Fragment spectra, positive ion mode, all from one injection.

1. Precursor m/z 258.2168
dominant (over 50%) | 84.0809 [C5H10N+ (C8H18N2O2 lost)]; 86.0965 [C5H12N+ (C8H16N2O2 lost)]
major (15 to 50%) | 70.0655 [C4H8N+ (C9H20N2O2 lost)]; 72.0811 [C4H10N+ (C9H18N2O2 lost)]; 103.1231 [C5H15N2+ (C8H13NO2 lost)]; 128.1072 [C7H14NO+ (C6H14N2O lost)]; 129.1024 [C6H13N2O+ (C7H15NO lost)]; 130.0866 [C6H12NO2+ (C7H16N2 lost)]; 258.2173 [C13H28N3O2+ (precursor)]
minor (4 to 15%) | 84.0446 [C4H6NO+ (C9H22N2O lost)]; 114.0913 [C6H12NO+ (C7H16N2O lost)]; 114.1279 [C7H16N+ (C6H12N2O2 lost)]; 116.0708 [C5H10NO2+ (C8H18N2 lost)]; 120.0811 [C8H10N+ (C5H18N2O2 lost)]; 132.1021 [C6H14NO2+ (C7H14N2 lost)]; 143.1181 [C7H15N2O+ (C6H13NO lost)]; 144.0811; 147.1130 [C6H15N2O2+ (C7H13N lost)]; 154.1593 [C10H20N+ (C3H8N2O2 lost)]; 200.1284; 232.0713; 242.1369
Interpretation: C13H28N3O2+; most likely C13H27N3O2 as [M+H]+. No structure assigned. Class: Carboxylic acids and derivatives. Eluted at 1.3 min.

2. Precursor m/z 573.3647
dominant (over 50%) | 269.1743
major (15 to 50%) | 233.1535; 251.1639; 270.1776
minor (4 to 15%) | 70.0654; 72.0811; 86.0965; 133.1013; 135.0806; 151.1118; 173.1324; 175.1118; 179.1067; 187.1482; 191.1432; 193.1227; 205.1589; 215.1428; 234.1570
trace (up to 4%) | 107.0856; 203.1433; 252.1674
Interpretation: Unassigned. Eluted at 2.0 min.

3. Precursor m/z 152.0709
dominant (over 50%) | 110.0602 [C6H8NO+ (C2H2O lost)]
major (15 to 50%) | 107.0493 [C7H7O+ (CH3NO lost)]; 108.0446 [C6H6NO+ (C2H4O lost)]
minor (4 to 15%) | 56.9653; 59.0734; 79.0545 [C6H7+ (C2H3NO2 lost)]; 80.0497 [C5H6N+ (C3H4O2 lost)]; 84.0810; 93.0699 [C7H9+ (CHNO2 lost)]; 95.0491 [C6H7O+ (C2H3NO lost)]; 106.0654 [C7H8N+ (CH2O2 lost)]; 107.0857; 110.0965; 111.0635; 124.0395 [C6H6NO2+ (C2H4 lost)]; 126.0917; 134.0603 [C8H8NO+ (H2O lost)]; 152.0726
trace (up to 4%) | 110.0353; 111.0443; 135.0820; 135.0934
Interpretation: Ion formula C8H10NO2+; adduct and structure open. May be an in-source fragment. Eluted at 1.6 min.

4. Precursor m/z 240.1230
dominant (over 50%) | 194.1180 [C11H16NO2+ (CH2O2 lost)]; 240.1230 [C12H18NO4+ (precursor)]
minor (4 to 15%) | 84.0809 [C5H10N+ (C7H8O4 lost)]; 86.0965 [C5H12N+ (C7H6O4 lost)]; 126.0552 [C6H8NO2+ (C6H10O2 lost)]; 175.1234; 195.1225; 222.1126 [C12H16NO3+ (H2O lost)]
trace (up to 4%) | 69.0703; 70.0654 [C4H8N+ (C8H10O4 lost)]; 72.0811; 82.0654; 110.0717; 120.0809; 129.1026; 130.0865; 138.0552 [C7H8NO2+ (C5H10O2 lost)]; 148.1124 [C10H14N+ (C2H4O4 lost)]; 152.0704 [C8H10NO2+ (C4H8O2 lost)]; 197.0923; 211.1444; 221.1287
Interpretation: C12H18NO4+; most likely C12H17NO4 as [M+H]+. No structure assigned. Class: Carboxylic acids and derivatives. Eluted at 2.0 min.

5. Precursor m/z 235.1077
dominant (over 50%) | 191.0816 [C10H11N2O2+ (C2H4O lost)]; 217.0971 [C12H13N2O2+ (H2O lost)]; 235.1075 [C12H15N2O3+ (precursor)]
minor (4 to 15%) | 147.0917 [C9H11N2+ (C3H4O3 lost)]; 189.1024 [C11H13N2O+ (CH2O2 lost)]; 192.0851; 218.1004
trace (up to 4%) | 84.0808; 161.1072 [C10H13N2+ (C2H2O3 lost)]; 173.0712; 190.1058
Interpretation: Ion formula C12H15N2O3+; adduct and structure open. Eluted at 2.5 min.

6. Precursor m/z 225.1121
dominant (over 50%) | 119.0856 [C9H11+ (C3H6O4 lost)]
major (15 to 50%) | 121.1012; 133.1013 [C10H13+ (C2H4O4 lost)]; 137.0962 [C9H13O+ (C3H4O3 lost)]; 161.0960 [C11H13O+ (CH2O2 + H2O lost)]; 165.0910 [C10H13O2+ (C2H4O2 lost)]; 179.1066 [C11H15O2+ (CH2O2 lost)]
minor (4 to 15%) | 91.0541 [C7H7+ (C5H10O4 lost)]; 105.0699 [C8H9+ (C4H8O4 lost)]; 107.0855 [C8H11+ (C4H6O4 lost)]; 117.0699 [C9H9+ (C3H8O4 lost)]; 120.0888; 125.0598 [C7H9O2+ (C5H8O2 lost)]; 145.1012 [C11H13+ (CH4O4 lost)]; 147.0805 [C10H11O+ (C2H6O3 lost)]; 149.0961 [C10H13O+ (C2H4O3 lost)]; 162.0993; 163.1116 [C11H15O+ (CH2O3 lost)]; 167.1066 [C10H15O2+ (C2H2O2 lost)]; 180.1107; 189.0910 [C12H13O2+ (2 H2O lost)]; 191.1068
Interpretation: Ion formula C12H17O4+; adduct and structure open. Eluted at 2.3 min.

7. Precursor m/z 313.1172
dominant (over 50%) | 126.0551 [C6H8NO2+ (C11H9NO2 lost)]; 313.1177 [C17H17N2O4+ (precursor)]
major (15 to 50%) | 70.0654 [C4H8N+]; 86.0965; 146.0602 [C9H8NO+ (C8H9NO3 lost)]; 172.1081; 184.0607 [C8H10NO4+ (C9H7N lost)]; 188.0708 [C11H10NO2+ (C6H7NO2 lost)]
minor (4 to 15%) | 72.0810 [C4H10N+]; 84.0808 [C5H10N+]; 116.0707 [C5H10NO2+ (C12H7NO2 lost)]; 120.0809 [C8H10N+ (C9H7NO4 lost)]; 123.0442 [C7H7O2+ (C10H10N2O2 lost)]; 127.0586; 130.0654 [C9H8N+ (C8H9NO4 lost)]; 130.0864; 138.0552 [C7H8NO2+ (C10H9NO2 lost)]; 149.0597 [C9H9O2+ (C8H8N2O2 lost)]; 170.0602 [C11H8NO+ (C6H9NO3 lost)]; 177.0547 [C10H9O3+ (C7H8N2O lost)]; 191.0705 [C11H11O3+ (C6H6N2O lost)]; 225.0756
Interpretation: C17H17N2O4+; most likely C17H16N2O4 as [M+H]+. No structure assigned. Eluted at 2.4 min.
Structure candidates for C17H16N2O4 [M+H]+, most likely first: Calipyridone C, Cc1cc(O)cc(=O)n1C(Cc1c[nH]c2ccccc12)C(=O)O (0.50); 2-(2,6-dihydroxyanilino)-3-(1H-indol-3-yl)propanoic acid, O=C(O)C(Cc1c[nH]c2ccccc12)Nc1c(O)cccc1O (0.03); not listed (0.47)

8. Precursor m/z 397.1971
dominant (over 50%) | 150.0915 [C9H12NO+]; 343.1653 [C19H23N2O4+ (3 H2O lost)]
major (15 to 50%) | 70.0655 [C4H8N+]; 72.0811 [C4H10N+]; 84.0809 [C5H10N+]; 86.0965 [C5H12N+]; 110.0714; 120.0809 [C8H10N+]; 156.0768; 186.1127 [C9H16NO3+]; 187.1443 [C9H19N2O2+]; 344.1685
minor (4 to 15%) | 84.0445 [C4H6NO+]; 116.0708 [C5H10NO2+]; 129.1024 [C6H13N2O+]; 136.0761 [C8H10NO+]; 151.0952; 152.1070 [C9H14NO+]; 168.1020 [C9H14NO2+]; 198.0917 [C13H12NO+ (C6H17NO6 lost)]; 244.0966; 315.1697 [C18H23N2O3+ (CH6O4 lost)]
Interpretation: C19H29N2O7+; most likely C19H28N2O7 as [M+H]+. No structure assigned. Eluted at 1.8 min.

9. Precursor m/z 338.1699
dominant (over 50%) | 72.0811 [C4H10N+]; 84.0809 [C5H10N+]; 86.0965 [C5H12N+]; 120.0810 [C8H10N+]; 129.1024 [C6H13N2O+]
major (15 to 50%) | 70.0655 [C4H8N+]; 74.0603 [C3H8NO+]; 84.0445 [C4H6NO+]; 100.0758 [C5H10NO+]; 104.0529; 113.0711 [C5H9N2O+]; 130.0865 [C6H12NO2+]; 136.0761 [C8H10NO+]; 145.0973 [C6H13N2O2+ (C10H11NO3 lost)]; 164.0705 [C9H10NO2+ (C7H14N2O3 lost)]; 166.0863 [C9H12NO2+ (C7H12N2O3 lost)]; 173.0923 [C7H13N2O3+ (C9H11NO2 lost)]; 176.1073 [C11H14NO+ (C5H10N2O4 lost)]; 182.0813 [C9H12NO3+ (C7H12N2O2 lost)]; 221.1285 [C12H17N2O2+ (C4H7NO3 lost)]; 249.1272
minor (4 to 15%) | 116.0708 [C5H10NO2+]
Interpretation: C16H24N3O5+; most likely C16H23N3O5 as [M+H]+. No structure assigned. Eluted at 1.4 min.

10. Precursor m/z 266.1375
dominant (over 50%) | 100.0757 [C5H10NO+ (C9H10O3 lost)]
major (15 to 50%) | 72.0810 [C4H10N+ (C10H10O4 lost)]; 107.0492 [C7H7O+ (C7H13NO3 lost)]; 118.0863 [C5H12NO2+ (C9H8O2 lost)]; 120.0809 [C8H10N+ (C6H10O4 lost)]
minor (4 to 15%) | 70.0654 [C4H8N+ (C10H12O4 lost)]; 84.0809 [C5H10N+ (C9H10O4 lost)]; 86.0965 [C5H12N+ (C9H8O4 lost)]; 87.0440 [C4H7O2+ (C10H13NO2 lost)]; 101.0801; 121.0842; 165.1024; 166.0886; 178.1253; 205.0978; 206.0813 [C11H12NO3+ (C3H8O lost)]; 207.1134; 222.1161; 224.1279 [C12H18NO3+ (C2H2O lost)]; 248.0915; 250.1066 [C13H16NO4+ (CH4 lost)]
trace (up to 4%) | 249.1261
Interpretation: Ion formula C14H20NO4+; adduct and structure open. Eluted at 2.5 min.

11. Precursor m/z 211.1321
dominant (over 50%) | 133.1014 [C10H13+ (C2H6O3 lost)]; 151.1119 [C10H15O+ (piece *C1CCC(=O)C1CC=CCC)]
major (15 to 50%) | 105.0700 [C8H9+ (C4H10O3 lost)]; 147.1170 [C11H15+ (CH2O2 + H2O lost)]; 155.0704 [C8H11O3+ (piece *CC1C(=O)CCC1CC(=O)O)]; 193.1225 [C12H17O2+ (H2O lost)]
minor (4 to 15%) | 69.0702 [C5H9+ (piece *CC=CCC)]; 81.0700 [C6H9+ (C6H10O3 lost)]; 84.0809; 86.0965; 91.0542 [C7H7+ (C5H12O3 lost)]; 93.0699 [C7H9+ (C5H10O3 lost)]; 107.0856 [C8H11+ (C4H8O3 lost)]; 109.0649 [C7H9O+ (C5H10O2 lost)]; 119.0858 [C9H11+ (C3H8O3 lost)]; 131.0857 [C10H11+ (C2H8O3 lost)]; 134.1048; 137.0600 [C8H9O2+ (C4H10O lost)]; 149.0963 [C10H13O+ (C2H6O2 lost)]; 152.0707; 152.1156; 175.1118 [C12H15O+ (2 H2O lost)]
Interpretation: Level 2: Jasmonic acid | C12H18O3 | [M+H]+ | CCC=CCC1C(=O)CCC1CC(=O)O. (Lipids and lipid-like molecules > Fatty Acyls). Eluted at 2.1 min.

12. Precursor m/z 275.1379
dominant (over 50%) | 70.0655 [C4H8N+]
major (15 to 50%) | 86.0965 [C5H12N+ (C10H7NO3 lost)]; 275.1379 [C15H19N2O3+ (precursor)]
minor (4 to 15%) | 71.0688; 72.0811 [C4H10N+]; 84.0809 [C5H10N+ (C10H9NO3 lost)]; 120.0810 [C8H10N+ (C7H9NO3 lost)]; 129.1025 [C6H13N2O+ (C9H6O2 lost)]; 144.0810 [C10H10N+ (C5H9NO3 lost)]; 146.1178
trace (up to 4%) | 84.0446; 110.0714; 116.0708; 130.0866; 132.0811; 136.0759; 188.0706
Interpretation: Ion formula C15H19N2O3+; adduct and structure open. Class: Carboxylic acids and derivatives. Eluted at 2.0 min.

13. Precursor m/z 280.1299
dominant (over 50%) | 72.0811 [C4H10N+]; 120.0810 [C8H10N+ phenylalanine immonium]; 200.0710 [C12H10NO2+ (CH8N2O2 lost)]
major (15 to 50%) | 84.0809 [C5H10N+ (C8H8N2O4 lost)]; 86.0965 [C5H12N+ (C8H6N2O4 lost)]; 87.0554 [C3H7N2O+ (C10H11NO3 lost)]; 129.1025; 136.0759; 166.0863 [C9H12NO2+ (piece *NC(Cc1ccccc1)C(=O)O)]; 175.0868 [C10H11N2O+ (C3H7NO3 lost)]; 177.1025 [C10H13N2O+ (C3H5NO3 lost)]; 221.0922 [C11H13N2O3+ (piece *C(N)C(=O)NC(Cc1ccccc1)C(=O)O)]; 246.0758; 263.1026 [C13H15N2O4+ (NH3 lost)]
minor (4 to 15%) | 70.0655 [C4H8N+]; 88.0394; 91.0542 [C7H7+ benzyl/tropylium]; 121.0844; 130.0865 [C6H12NO2+ (C7H6N2O2 lost)]; 131.0494 [C9H7O+ (C4H11N3O3 lost)]; 201.0742; 234.1256 [C12H16N3O2+ (CH2O2 lost)]
Interpretation: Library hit: asparaginyl-phenylalanine; C13H17N3O4; [M+H]+; NC(=O)CC(N)C(=O)NC(Cc1ccccc1)C(=O)O. Compound class: Organic acids and derivatives > Carboxylic acids and derivatives. Eluted at 1.0 min.

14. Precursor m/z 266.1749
dominant (over 50%) | 266.1747 [C15H24NO3+ (precursor)]
major (15 to 50%) | 72.0811 [C4H10N+ (C11H14O3 lost)]; 86.0965 [C5H12N+ (C10H12O3 lost)]; 120.0810 [C8H10N+ (C7H14O3 lost)]; 180.1021 [C10H14NO2+ (C5H10O lost)]
minor (4 to 15%) | 60.0449 [C2H6NO+]; 70.0655 [C4H8N+ (C11H16O3 lost)]; 84.0809 [C5H10N+ (C10H14O3 lost)]; 110.0715; 129.1024; 204.1384 [C13H18NO+ (C2H6O2 lost)]; 207.1134
trace (up to 4%) | 74.0603 [C3H8NO+ (C12H16O2 lost)]; 84.0445 [C4H6NO+ (C11H18O2 lost)]; 95.0491 [C6H7O+ (C9H17NO2 lost)]; 107.0855 [C8H11+ (C7H13NO3 lost)]; 116.0706 [C5H10NO2+ (C10H14O lost)]; 121.0843; 136.0760 [C8H10NO+ (C7H14O2 lost)]; 166.0863 [C9H12NO2+ (C6H12O lost)]; 222.1480 [C13H20NO2+ (C2H4O lost)]; 224.1286 [C12H18NO3+ (C3H6 lost)]
Interpretation: Ion formula C15H24NO3+; adduct and structure open. Eluted at 2.0 min.

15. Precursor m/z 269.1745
dominant (over 50%) | 233.1535 [C15H21O2+ (2 H2O lost)]; 269.1743 [C15H25O4+ (precursor)]
major (15 to 50%) | 81.0700 [C6H9+ (C9H16O4 lost)]; 93.0699 [C7H9+ (C8H16O4 lost)]; 95.0855 [C7H11+ (C8H14O4 lost)]; 107.0856 [C8H11+ (C7H14O4 lost)]; 109.1013 [C8H13+ (C7H12O4 lost)]; 133.1014 [C10H13+ (C5H12O4 lost)]; 135.0806 [C9H11O+ (C6H14O3 lost)]; 147.1170 [C11H15+ (C4H10O4 lost)]; 151.1118; 173.1326 [C13H17+ (C2H8O4 lost)]; 175.1119 [C12H15O+ (C3H10O3 lost)]; 179.1068; 187.1483 [C14H19+ (CH6O4 lost)]; 191.1432 [C13H19O+ (C2H6O3 lost)]; 193.1226; 205.1589 [C14H21O+ (CH2O2 + H2O lost)]; 215.1431 [C15H19O+ (3 H2O lost)]; 251.1638 [C15H23O3+ (H2O lost)]
minor (4 to 15%) | 105.0699 [C8H9+ (C7H16O4 lost)]; 163.1481 [C12H19+ (C3H6O4 lost)]
Interpretation: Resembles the [M+H]+ spectrum of Verrucarol (CC1=CC2OC3CC(O)C(C)(C2(CO)CC1)C31CO1, m/z 267.1591); the precursor differs by +H2. That gives C15H24O4 ([M+H]+). Treat the relationship as a lead only. Eluted at 2.0 min.

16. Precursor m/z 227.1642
dominant (over 50%) | 107.0856 [C8H11+ (C5H12O3 lost)]; 121.1013; 163.1481 [C12H19+ (CH2O2 + H2O lost)]
major (15 to 50%) | 69.0702 [C5H9+ (C8H14O3 lost)]; 70.0654; 79.0544 [C6H7+ (C7H16O3 lost)]; 81.0700 [C6H9+ (C7H14O3 lost)]; 84.0809; 86.0965; 93.0699 [C7H9+ (C6H14O3 lost)]; 95.0856 [C7H11+ (C6H12O3 lost)]; 109.1013 [C8H13+ (C5H10O3 lost)]; 125.0599 [C7H9O2+ (C6H14O lost)]; 135.1171 [C10H15+ (C3H8O3 lost)]; 139.1121 [C9H15O+ (C4H8O2 lost)]; 145.1014 [C11H13+ (C2H10O3 lost)]; 163.1118 [C11H15O+ (C2H8O2 lost)]; 209.1538 [C13H21O2+ (H2O lost)]
minor (4 to 15%) | 67.0546 [C5H7+ (C8H16O3 lost)]; 83.0857 [C6H11+ (C7H12O3 lost)]; 182.0992; 191.1435 [C13H19O+ (2 H2O lost)]
Interpretation: Level 4: C13H23O3+. Eluted at 2.5 min.

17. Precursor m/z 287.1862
dominant (over 50%) | 86.0965 [C5H12N+]; 269.1741 [C16H21N4+ (H2O lost)]
major (15 to 50%) | 70.0655 [C4H8N+]; 72.0811 [C4H10N+]; 81.0700 [C6H9+]; 84.0809 [C5H10N+]; 95.0856 [C7H11+ (C9H12N4O lost)]; 129.1025 [C6H13N2O+ (C10H10N2 lost)]; 179.1067; 197.1172; 233.1535; 251.1679; 270.1776
minor (4 to 15%) | 93.0699 [C7H9+ (C9H14N4O lost)]; 105.0699 [C8H9+ (C8H14N4O lost)]; 107.0856 [C8H11+ (C8H12N4O lost)]; 114.0664 [C4H8N3O+ (C12H15N lost)]; 120.0810 [C8H10N+ (C8H13N3O lost)]; 133.1014 [C10H13+ (C6H10N4O lost)]; 135.0808 [C9H11O+ (C7H12N4 lost)]; 193.1227; 205.1590 [C14H21O+ (C2H2N4 lost)]
Interpretation: Best formula C16H22N4O as [M+H]+; not identified further. Eluted at 2.3 min.

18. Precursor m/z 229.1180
dominant (over 50%) | 86.0965 [C5H12N+ (C5H5NO4 lost)]; 116.0707 [C5H10NO2+ (C5H7NO2 lost)]
major (15 to 50%) | 72.0810 [C4H10N+ (C6H7NO4 lost)]
minor (4 to 15%) | 70.0654 [C4H8N+ (C6H9NO4 lost)]; 87.0997; 117.0740
trace (up to 4%) | 132.1021; 211.1078
Interpretation: Ion formula C10H17N2O4+; adduct and structure open. Class: Carboxylic acids and derivatives. Eluted at 1.1 min.

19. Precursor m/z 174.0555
dominant (over 50%) | 146.0603 [C9H8NO+ (CO lost)]
minor (4 to 15%) | 76.0396; 81.0701; 86.0965; 131.0858; 132.0447 [C8H6NO+ (C2H2O lost)]; 133.1031; 134.0602; 147.0637
trace (up to 4%) | 70.0654; 72.0811; 84.0809; 91.0542; 105.0701; 119.0859; 128.0498; 128.1072; 132.1020; 147.1172
Interpretation: Ion formula C10H8NO2+; adduct and structure open. Eluted at 2.2 min.
Structure candidates, most likely first: N-Phenylmaleimide, O=C1C=CC(=O)N1c1ccccc1 as [M+H]+ (0.09); (2-oxo-2,3-dihydro-1H-indol-3-yl)acetic acid, O=C(O)CC1C(O)=Nc2ccccc21 as [M+H-H2O]+ (0.06); not listed (0.85)

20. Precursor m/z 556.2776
dominant (over 50%) | 86.0965 [C5H12N+]; 136.0759 [C8H10NO+]
major (15 to 50%) | 70.0654 [C4H8N+]; 72.0810 [C4H10N+]; 120.0809 [C8H10N+]; 249.1595 [C14H21N2O2+]
minor (4 to 15%) | 84.0445 [C4H6NO+]; 84.0809 [C5H10N+]; 87.0553 [C3H7N2O+]; 87.0996; 110.0714 [C5H8N3+]; 116.0707 [C5H10NO2+]; 129.1023 [C6H13N2O+]; 166.0863 [C9H12NO2+]; 200.0710 [C12H10NO2+]; 201.1239 [C9H17N2O3+]; 213.1598 [C11H21N2O2+]; 221.0918 [C11H13N2O3+]; 246.0756; 263.1020 [C13H15N2O4+]; 277.1535; 280.1286 [C13H18N3O4+]
Interpretation: Ion formula C28H38N5O7+; adduct and structure open. Class: Polypeptides. Eluted at 2.5 min.

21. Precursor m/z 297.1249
dominant (over 50%) | 104.0529 [C4H10NS+ (piece *C(N)CCSC)]
major (15 to 50%) | 56.0500 [C3H6N+]; 86.0965 [C5H12N+]; 120.0810 [C8H10N+ phenylalanine immonium]
minor (4 to 15%) | 61.0111 [C2H5S+]; 70.0655 [C4H8N+]; 72.0811 [C4H10N+]; 74.0603 [C3H8NO+]; 84.0809 [C5H10N+]; 105.0567; 129.1025; 166.0864 [C9H12NO2+ (piece *NC(Cc1ccccc1)C(=O)O)]; 249.1231 [C13H17N2O3+ (CH4S lost)]
trace (up to 4%) | 84.0446 [C4H6NO+]; 106.0488; 110.0714; 116.0707 [C5H10NO2+ (C9H11NOS lost)]; 121.0845; 130.0866; 136.0759; 232.0966 [C13H14NO3+ (CH7NS lost)]; 297.1228
Interpretation: H-Met-Phe-OH, C14H20N2O3S, [M+H]+, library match (level 2). SMILES CSCCC(N)C(=O)NC(Cc1ccccc1)C(=O)O. Belongs to Carboxylic acids and derivatives. Eluted at 2.1 min.

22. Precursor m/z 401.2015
dominant (over 50%) | 72.0811 [C4H10N+]; 116.0707 [C5H10NO2+]
major (15 to 50%) | 70.0654 [C4H8N+]; 86.0965 [C5H12N+]; 169.0608 [C7H9N2O3+]; 187.0716 [C7H11N2O4+]
minor (4 to 15%) | 84.0445 [C4H6NO+]; 84.0809 [C5H10N+]; 102.0551 [C4H8NO2+]; 110.0714 [C5H8N3+]; 117.0741; 120.0810 [C8H10N+]; 129.1024 [C6H13N2O+]; 141.0661 [C6H9N2O2+]; 159.0764 [C6H11N2O3+]; 173.0923 [C7H13N2O3+]; 188.0730; 215.1389 [C10H19N2O3+ (C7H10N2O4 lost)]; 240.1342 [C11H18N3O3+ (C6H11NO4 lost)]; 268.1288 [C12H18N3O4+ (C5H11NO3 lost)]; 286.1391 [C12H20N3O5+ (C5H9NO2 lost)]; 303.1370
Interpretation: C17H29N4O7+; most likely C17H28N4O7 as [M+H]+. No structure assigned. Eluted at 1.1 min.
Structure candidates for C17H28N4O7 [M+H]+, most likely first: CC(C)C(NC(=O)CNC(=O)C(N)CCC(=O)O)C(=O)N1CCCC1C(=O)O (in silico) (0.16); not listed (0.84)

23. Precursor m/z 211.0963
dominant (over 50%) | 149.0599 [C9H9O2+ (C2H6O2 lost)]; 165.0911 [C10H13O2+ (CH2O2 lost)]; 193.0863 [C11H13O3+ (H2O lost)]
major (15 to 50%) | 105.0700 [C8H9+ (C3H6O4 lost)]; 123.0442 [C7H7O2+ (C4H8O2 lost)]; 133.1014 [C10H13+ (CH2O4 lost)]; 194.0898
minor (4 to 15%) | 55.0547 [C4H7+ (C7H8O4 lost)]; 69.0702 [C5H9+ (C6H6O4 lost)]; 70.0654; 81.0701 [C6H9+ (C5H6O4 lost)]; 84.0808; 86.0964; 91.0542 [C7H7+ (C4H8O4 lost)]; 93.0699 [C7H9+ (C4H6O4 lost)]; 95.0856 [C7H11+ (C4H4O4 lost)]; 107.0856 [C8H11+ (C3H4O4 lost)]; 119.0857 [C9H11+ (C2H4O4 lost)]; 121.1013; 135.1169; 149.0963 [C10H13O+ (CH2O3 lost)]; 150.0633
Interpretation: Ion C11H15O4+; neutral C11H14O4, RDBE 5; structure open. Eluted at 2.5 min.

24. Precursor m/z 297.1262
dominant (over 50%) | 104.0529 [C4H10NS+ (piece *C(N)CCSC)]
major (15 to 50%) | 56.0500 [C3H6N+]
minor (4 to 15%) | 61.0111 [C2H5S+]; 84.0809 [C5H10N+]; 86.0965 [C5H12N+]; 105.0565; 120.0809 [C8H10N+ phenylalanine immonium]; 166.0863 [C9H12NO2+ (piece *NC(Cc1ccccc1)C(=O)O)]; 249.1230 [C13H17N2O3+ (CH4S lost)]
trace (up to 4%) | 70.0655 [C4H8N+]; 74.0603 [C3H8NO+]; 106.0487; 182.1176; 232.0967 [C13H14NO3+ (CH7NS lost)]; 297.1247 [C14H21N2O3S+ (precursor)]
Interpretation: Putatively H-Met-Phe-OH (C14H20N2O3S, [M+H]+): N(C(=O)C(N)CCSC)C(Cc1ccccc1)C(=O)O. Belongs to Organic acids and derivatives > Carboxylic acids and derivatives. Eluted at 2.5 min.

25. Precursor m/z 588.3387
dominant (over 50%) | 86.0965 [C5H12N+]; 147.0766 [C5H11N2O3+]
major (15 to 50%) | 130.0502 [C5H8NO3+]; 199.1809 [C11H23N2O+]; 218.1137; 227.1754 [C12H23N2O2+]
minor (4 to 15%) | 70.0654 [C4H8N+]; 72.0810 [C4H10N+]; 84.0453 [C4H6NO+]; 84.0809 [C5H10N+]; 87.0998; 101.0711 [C4H9N2O+]; 129.1024 [C6H13N2O+]; 198.0877 [C8H12N3O3+]; 201.0905 [C13H13O2+]; 216.1013 [C13H14NO2+]; 240.1385 [C16H18NO+]; 311.1712; 329.1807; 344.1582 [C13H22N5O6+]; 362.1674 [C13H24N5O7+]; 588.3390 [C25H46N7O9+ (precursor)]
Interpretation: C25H46N7O9+; most likely C25H45N7O9 as [M+H]+. No structure assigned. Class: Polypeptides. Eluted at 1.4 min.

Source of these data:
Sample origin: Mus musculus
Acquired on: Q-Exactive
Preparation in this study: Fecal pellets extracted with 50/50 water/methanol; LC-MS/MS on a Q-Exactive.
Extract: 50/50 water/methanol
Genotype: LDLR knockout
Cage: 6
Medium: high-fat diet
Latitude and longitude as deposited: 32.84 N, 117.26 W
Time: collection 1
Dose: 6 weeks
Setting: In chamber
Material: feces
Treatment: intermittent hypoxia (IHH)
Data set: Mouse Fecal Metabolites
MassIVE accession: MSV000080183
